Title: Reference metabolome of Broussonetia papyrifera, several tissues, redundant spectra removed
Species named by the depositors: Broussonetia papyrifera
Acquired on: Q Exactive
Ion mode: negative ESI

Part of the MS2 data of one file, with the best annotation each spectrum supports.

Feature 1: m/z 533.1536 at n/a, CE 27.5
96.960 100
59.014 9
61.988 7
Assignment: Unknown.

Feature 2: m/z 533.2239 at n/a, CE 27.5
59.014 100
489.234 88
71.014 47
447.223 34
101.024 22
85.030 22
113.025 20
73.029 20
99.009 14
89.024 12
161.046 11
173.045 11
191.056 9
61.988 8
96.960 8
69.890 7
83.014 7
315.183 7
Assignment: Likely formula C24H38O13 ([M-H]-, ion C24H37O13-).
Peak formulas, by exact mass: 59.014 C2H3O2-; 71.014 C3H3O2-; 73.029 C3H5O2-; 83.014 C4H3O2-; 85.030 C4H5O2-; 89.024 C3H5O3-; 99.009 C4H3O3-; 101.024 C4H5O3-; 113.025 C5H5O3-; 161.046 C6H9O5-; 173.045 C7H9O5-; 191.056 C7H11O6-; 315.183 C16H27O6-

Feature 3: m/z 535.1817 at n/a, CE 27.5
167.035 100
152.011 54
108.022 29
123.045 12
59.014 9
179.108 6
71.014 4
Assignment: Likely formula C26H32O12 ([M-H]-, ion C26H31O12-). Likely class: Tannins.
Peak formulas, by exact mass: 59.014 C2H3O2-; 71.014 C3H3O2-; 108.022 C6H4O2-•; 123.045 C7H7O2-; 152.011 C7H4O4-•; 167.035 C8H7O4-; 179.108 C11H15O2-

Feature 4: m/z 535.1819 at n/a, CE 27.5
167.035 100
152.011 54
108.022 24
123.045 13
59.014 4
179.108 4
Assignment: Likely formula C26H32O12 ([M-H]-, ion C26H31O12-). Likely class: Tannins.
Peak formulas, by exact mass: 59.014 C2H3O2-; 108.022 C6H4O2-•; 123.045 C7H7O2-; 152.011 C7H4O4-•; 167.035 C8H7O4-; 179.108 C11H15O2-

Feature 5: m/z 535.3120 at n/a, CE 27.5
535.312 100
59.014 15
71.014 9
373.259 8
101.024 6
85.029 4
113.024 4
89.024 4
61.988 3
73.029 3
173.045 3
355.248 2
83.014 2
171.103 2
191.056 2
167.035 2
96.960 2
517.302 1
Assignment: Ion formula C26H47O11-; adduct and structure open.
Peak formulas, by exact mass: 59.014 C2H3O2-; 71.014 C3H3O2-; 73.029 C3H5O2-; 83.014 C4H3O2-; 85.029 C4H5O2-; 89.024 C3H5O3-; 101.024 C4H5O3-; 113.024 C5H5O3-; 167.035 C8H7O4-; 171.103 C9H15O3-; 173.045 C7H9O5-; 191.056 C7H11O6-; 535.312 precursor

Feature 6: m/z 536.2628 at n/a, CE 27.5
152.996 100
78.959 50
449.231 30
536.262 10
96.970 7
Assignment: Likely formula C24H44NO10P ([M-H]-, ion C24H43NO10P-). Likely class: Glycerophospholipids.
Peak formulas, by exact mass: 78.959 O3P-; 96.970 H2O4P-; 152.996 C3H6O5P-; 536.262 precursor

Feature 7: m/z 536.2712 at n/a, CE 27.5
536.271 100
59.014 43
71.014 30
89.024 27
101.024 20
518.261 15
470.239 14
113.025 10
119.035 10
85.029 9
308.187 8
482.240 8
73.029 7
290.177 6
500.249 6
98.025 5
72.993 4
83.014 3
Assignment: Best ion formula, uncertain: C24H42NO12-.
Peak formulas, by exact mass: 59.014 C2H3O2-; 71.014 C3H3O2-; 72.993 C2HO3-; 73.029 C3H5O2-; 83.014 C4H3O2-; 85.029 C4H5O2-; 89.024 C3H5O3-; 98.025 C4H4NO2-; 101.024 C4H5O3-; 113.025 C5H5O3-; 119.035 C4H7O4-; 290.177 C17H24NO3-; 308.187 C17H26NO4-; 482.240 C24H36NO9- loss of 3 H2O; 518.261 C24H40NO11- loss of H2O; 536.271 precursor

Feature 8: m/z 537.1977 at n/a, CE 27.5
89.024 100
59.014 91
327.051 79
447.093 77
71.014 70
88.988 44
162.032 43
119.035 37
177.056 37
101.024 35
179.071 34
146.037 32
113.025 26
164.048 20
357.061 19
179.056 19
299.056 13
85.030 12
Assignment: Likely formula C26H34O12 ([M-H]-, ion C26H33O12-).
Peak formulas, by exact mass: 59.014 C2H3O2-; 71.014 C3H3O2-; 85.030 C4H5O2-; 88.988 C2HO4-; 89.024 C3H5O3-; 101.024 C4H5O3-; 113.025 C5H5O3-; 119.035 C4H7O4-; 146.037 C9H6O2-•; 162.032 C9H6O3-•; 164.048 C9H8O3-•; 177.056 C10H9O3-; 179.056 C6H11O6-; 179.071 C10H11O3-

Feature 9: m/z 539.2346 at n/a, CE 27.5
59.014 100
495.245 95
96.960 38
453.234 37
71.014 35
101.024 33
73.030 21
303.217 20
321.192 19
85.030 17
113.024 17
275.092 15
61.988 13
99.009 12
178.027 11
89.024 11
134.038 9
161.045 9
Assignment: Ion formula C23H39O14-; adduct and structure open.
Peak formulas, by exact mass: 59.014 C2H3O2-; 71.014 C3H3O2-; 73.030 C3H5O2-; 85.030 C4H5O2-; 89.024 C3H5O3-; 99.009 C4H3O3-; 101.024 C4H5O3-; 113.024 C5H5O3-; 161.045 C6H9O5-; 178.027 C9H6O4-•; 321.192 C15H29O7-; 453.234 C20H37O11- loss of C3H2O3; 495.245 C22H39O12- loss of CO2

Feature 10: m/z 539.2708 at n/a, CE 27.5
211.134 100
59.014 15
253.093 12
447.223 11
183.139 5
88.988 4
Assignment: Ion formula C24H43O13-; adduct and structure open.
Peak formulas, by exact mass: 59.014 C2H3O2-; 88.988 C2HO4-; 183.139 C11H19O2-; 211.134 C12H19O3-; 253.093 C9H17O8-

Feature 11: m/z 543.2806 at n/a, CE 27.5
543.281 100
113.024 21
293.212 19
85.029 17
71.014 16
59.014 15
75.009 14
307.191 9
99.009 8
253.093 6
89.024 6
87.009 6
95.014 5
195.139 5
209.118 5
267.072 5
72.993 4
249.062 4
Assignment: Ion formula C27H43O11-; adduct and structure open.
Peak formulas, by exact mass: 59.014 C2H3O2-; 71.014 C3H3O2-; 72.993 C2HO3-; 75.009 C2H3O3-; 85.029 C4H5O2-; 87.009 C3H3O3-; 89.024 C3H5O3-; 95.014 C5H3O2-; 99.009 C4H3O3-; 113.024 C5H5O3-; 209.118 C12H17O3-; 249.062 C9H13O8-; 543.281 precursor

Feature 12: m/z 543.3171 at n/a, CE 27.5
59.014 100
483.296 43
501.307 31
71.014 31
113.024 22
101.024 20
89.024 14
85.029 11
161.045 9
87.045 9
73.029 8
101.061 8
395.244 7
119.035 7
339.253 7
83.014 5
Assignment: Ion formula C28H47O10-; adduct and structure open. Likely class: Prenol lipids.
Peak formulas, by exact mass: 59.014 C2H3O2-; 71.014 C3H3O2-; 73.029 C3H5O2-; 83.014 C4H3O2-; 85.029 C4H5O2-; 87.045 C4H7O2-; 89.024 C3H5O3-; 101.024 C4H5O3-; 101.061 C5H9O2-; 113.024 C5H5O3-; 119.035 C4H7O4-; 161.045 C6H9O5-; 395.244 C22H35O6-

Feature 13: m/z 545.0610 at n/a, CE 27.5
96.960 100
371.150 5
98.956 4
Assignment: No confident match or formula.

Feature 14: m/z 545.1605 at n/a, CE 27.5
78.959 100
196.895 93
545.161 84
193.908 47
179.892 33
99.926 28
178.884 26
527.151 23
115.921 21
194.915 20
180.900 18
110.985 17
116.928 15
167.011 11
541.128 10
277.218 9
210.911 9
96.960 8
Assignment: Unknown.

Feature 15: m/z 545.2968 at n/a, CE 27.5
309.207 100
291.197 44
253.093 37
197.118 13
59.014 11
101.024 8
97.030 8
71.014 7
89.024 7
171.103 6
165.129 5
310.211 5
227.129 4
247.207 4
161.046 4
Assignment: Ion formula C27H45O11-; adduct and structure open.
Peak formulas, by exact mass: 59.014 C2H3O2-; 71.014 C3H3O2-; 89.024 C3H5O3-; 97.030 C5H5O2-; 101.024 C4H5O3-; 161.046 C6H9O5-; 165.129 C11H17O-; 171.103 C9H15O3-; 197.118 C11H17O3-; 227.129 C12H19O4-; 247.207 C17H27O-; 253.093 C9H17O8-; 291.197 C18H27O3-; 309.207 C18H29O4-

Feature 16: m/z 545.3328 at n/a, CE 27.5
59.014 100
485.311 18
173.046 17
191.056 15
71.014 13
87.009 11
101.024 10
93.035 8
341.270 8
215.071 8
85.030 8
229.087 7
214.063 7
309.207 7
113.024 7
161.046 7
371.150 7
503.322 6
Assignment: Ion formula C28H49O10-; adduct and structure open.
Peak formulas, by exact mass: 59.014 C2H3O2-; 71.014 C3H3O2-; 85.030 C4H5O2-; 87.009 C3H3O3-; 93.035 C6H5O-; 101.024 C4H5O3-; 113.024 C5H5O3-; 161.046 C6H9O5-; 173.046 C7H9O5-; 191.056 C7H11O6-; 215.071 C13H11O3-

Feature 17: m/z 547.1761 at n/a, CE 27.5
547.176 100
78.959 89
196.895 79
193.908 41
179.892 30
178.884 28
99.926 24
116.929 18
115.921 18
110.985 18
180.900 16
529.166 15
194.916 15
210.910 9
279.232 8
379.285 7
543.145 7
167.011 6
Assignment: No confident match or formula.

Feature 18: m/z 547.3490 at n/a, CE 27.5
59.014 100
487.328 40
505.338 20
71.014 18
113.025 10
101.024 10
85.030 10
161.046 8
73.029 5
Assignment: Ion formula C28H51O10-; adduct and structure open.
Peak formulas, by exact mass: 59.014 C2H3O2-; 71.014 C3H3O2-; 73.029 C3H5O2-; 85.030 C4H5O2-; 101.024 C4H5O3-; 113.025 C5H5O3-; 161.046 C6H9O5-; 505.338 C26H49O9- loss of C2H2O

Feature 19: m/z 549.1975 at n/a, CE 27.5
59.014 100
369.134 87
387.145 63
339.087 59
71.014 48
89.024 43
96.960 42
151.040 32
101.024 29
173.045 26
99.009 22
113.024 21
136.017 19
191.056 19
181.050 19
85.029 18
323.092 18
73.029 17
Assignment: Likely formula C27H34O12 ([M-H]-, ion C27H33O12-).
Peak formulas, by exact mass: 59.014 C2H3O2-; 71.014 C3H3O2-; 73.029 C3H5O2-; 85.029 C4H5O2-; 89.024 C3H5O3-; 99.009 C4H3O3-; 101.024 C4H5O3-; 113.024 C5H5O3-; 136.017 C7H4O3-•; 151.040 C8H7O3-; 173.045 C7H9O5-; 181.050 C9H9O4-; 191.056 C7H11O6-

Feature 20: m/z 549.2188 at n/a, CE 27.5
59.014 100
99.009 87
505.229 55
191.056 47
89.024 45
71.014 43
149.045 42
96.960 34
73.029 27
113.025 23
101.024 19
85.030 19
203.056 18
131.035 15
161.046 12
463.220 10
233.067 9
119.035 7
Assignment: Likely formula C24H38O14 ([M-H]-, ion C24H37O14-).
Peak formulas, by exact mass: 59.014 C2H3O2-; 71.014 C3H3O2-; 73.029 C3H5O2-; 85.030 C4H5O2-; 89.024 C3H5O3-; 99.009 C4H3O3-; 101.024 C4H5O3-; 113.025 C5H5O3-; 119.035 C4H7O4-; 131.035 C5H7O4-; 149.045 C5H9O5-; 161.046 C6H9O5-; 191.056 C7H11O6-; 203.056 C8H11O6-; 233.067 C9H13O7-; 463.220 C21H35O11- loss of C3H2O3

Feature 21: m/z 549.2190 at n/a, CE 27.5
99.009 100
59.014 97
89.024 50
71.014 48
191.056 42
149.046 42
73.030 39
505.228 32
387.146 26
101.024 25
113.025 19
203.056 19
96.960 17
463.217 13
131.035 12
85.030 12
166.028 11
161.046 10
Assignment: Likely formula C24H38O14 ([M-H]-, ion C24H37O14-).
Peak formulas, by exact mass: 59.014 C2H3O2-; 71.014 C3H3O2-; 73.030 C3H5O2-; 85.030 C4H5O2-; 89.024 C3H5O3-; 99.009 C4H3O3-; 101.024 C4H5O3-; 113.025 C5H5O3-; 131.035 C5H7O4-; 149.046 C5H9O5-; 161.046 C6H9O5-; 166.028 C8H6O4-•; 191.056 C7H11O6-; 203.056 C8H11O6-; 387.146 C21H23O7-

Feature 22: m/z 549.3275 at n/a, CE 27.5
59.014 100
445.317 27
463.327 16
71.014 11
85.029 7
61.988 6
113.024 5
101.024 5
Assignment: Likely formula C27H50O11 ([M-H]-, ion C27H49O11-).
Peak formulas, by exact mass: 59.014 C2H3O2-; 71.014 C3H3O2-; 85.029 C4H5O2-; 101.024 C4H5O3-; 113.024 C5H5O3-

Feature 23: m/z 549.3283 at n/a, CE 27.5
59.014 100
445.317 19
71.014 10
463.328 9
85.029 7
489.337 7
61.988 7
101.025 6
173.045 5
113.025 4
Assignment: Likely formula C27H50O11 ([M-H]-, ion C27H49O11-).
Peak formulas, by exact mass: 59.014 C2H3O2-; 71.014 C3H3O2-; 85.029 C4H5O2-; 101.025 C4H5O3-; 113.025 C5H5O3-; 173.045 C7H9O5-; 445.317 C24H45O7-; 463.328 C24H47O8- loss of C3H2O3

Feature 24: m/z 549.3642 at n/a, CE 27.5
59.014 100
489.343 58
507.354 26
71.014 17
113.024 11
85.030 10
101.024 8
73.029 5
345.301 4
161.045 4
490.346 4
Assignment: Ion formula C28H53O10-; adduct and structure open.
Peak formulas, by exact mass: 59.014 C2H3O2-; 71.014 C3H3O2-; 73.029 C3H5O2-; 85.030 C4H5O2-; 101.024 C4H5O3-; 113.024 C5H5O3-; 161.045 C6H9O5-

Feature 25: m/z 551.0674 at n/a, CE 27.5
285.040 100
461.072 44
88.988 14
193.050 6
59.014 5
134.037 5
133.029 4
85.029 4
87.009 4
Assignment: Unassigned.

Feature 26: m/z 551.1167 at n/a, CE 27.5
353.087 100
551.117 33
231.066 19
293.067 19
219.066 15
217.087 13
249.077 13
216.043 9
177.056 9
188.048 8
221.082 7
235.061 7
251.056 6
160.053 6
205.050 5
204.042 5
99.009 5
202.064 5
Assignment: Likely formula C22H28O14 ([M+Cl]-, ion C22H28ClO14-).
Peak formulas, by exact mass: 99.009 C4H3O3-; 177.056 C10H9O3-; 205.050 C11H9O4-; 219.066 C12H11O4-; 221.082 C12H13O4-; 251.056 C12H11O6-; 293.067 C14H13O7-; 353.087 C10H22ClO11-; 551.117 precursor

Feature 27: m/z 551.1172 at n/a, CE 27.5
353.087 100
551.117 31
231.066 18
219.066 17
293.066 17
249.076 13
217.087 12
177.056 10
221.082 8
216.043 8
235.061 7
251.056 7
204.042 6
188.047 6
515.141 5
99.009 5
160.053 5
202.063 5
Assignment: Likely formula C22H28O14 ([M+Cl]-, ion C22H28ClO14-).
Peak formulas, by exact mass: 99.009 C4H3O3-; 177.056 C10H9O3-; 231.066 C13H11O4-; 235.061 C12H11O5-; 251.056 C12H11O6-; 353.087 C10H22ClO11-; 515.141 C22H27O14- loss of HCl; 551.117 precursor

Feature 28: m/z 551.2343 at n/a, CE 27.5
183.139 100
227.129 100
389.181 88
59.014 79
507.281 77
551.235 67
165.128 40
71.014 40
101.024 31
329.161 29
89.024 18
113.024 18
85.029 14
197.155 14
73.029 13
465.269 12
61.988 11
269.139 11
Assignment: Ion formula C24H39O14-; adduct and structure open.
Peak formulas, by exact mass: 59.014 C2H3O2-; 71.014 C3H3O2-; 73.029 C3H5O2-; 85.029 C4H5O2-; 89.024 C3H5O3-; 101.024 C4H5O3-; 113.024 C5H5O3-; 165.128 C11H17O-; 183.139 C11H19O2-; 197.155 C12H21O2-; 227.129 C12H19O4-; 329.161 C16H25O7-; 551.235 precursor

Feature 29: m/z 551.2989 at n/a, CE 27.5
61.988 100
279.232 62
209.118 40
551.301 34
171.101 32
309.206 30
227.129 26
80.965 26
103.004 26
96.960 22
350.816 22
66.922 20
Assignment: Unassigned.
